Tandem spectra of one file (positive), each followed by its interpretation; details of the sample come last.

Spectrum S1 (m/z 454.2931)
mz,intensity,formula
313.273,100,C19H37O3+
57.071,27,C4H9+
62.061,23,C2H8NO+
314.277,20,
71.086,16,C5H11+
282.279,13,C18H36NO+
184.073,11,C5H15NO4P+
85.102,10,C6H13+
95.086,10,C7H11+
81.070,9,C6H9+
The ion is C21H45NO7P+. Likely class: Glycerophospholipids. RT 2.8 min.

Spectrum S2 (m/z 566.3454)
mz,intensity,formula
184.073,100,C5H15NO4P+
86.097,40,C5H12N+
125.000,23,C2H6O4P+
425.326,14,C25H45O5+
85.029,10,C4H5O2+
104.107,9,C5H14NO+
60.081,8,C3H10N+
566.344,7,precursor
98.984,7,H4O4P+
57.071,7,C4H9+
The ion is C27H53NO9P+. Likely class: Glycerophospholipids. RT 2.9 min.

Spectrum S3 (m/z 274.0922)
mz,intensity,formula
121.028,100,C7H5O2+
274.092,53,precursor
167.034,47,C8H7O4+
90.055,36,C3H8NO2+
197.044,30,C9H9O5+ (C2H7NO2 lost)
60.045,24,C2H6NO+
151.039,21,C8H7O3+
179.034,18,C9H7O4+ (C2H9NO3 lost)
67.055,17,C5H7+
57.071,16,C4H9+
The ion is C11H16NO7+. RT 2.9 min.

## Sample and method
Acquired on: Q Exactive
Study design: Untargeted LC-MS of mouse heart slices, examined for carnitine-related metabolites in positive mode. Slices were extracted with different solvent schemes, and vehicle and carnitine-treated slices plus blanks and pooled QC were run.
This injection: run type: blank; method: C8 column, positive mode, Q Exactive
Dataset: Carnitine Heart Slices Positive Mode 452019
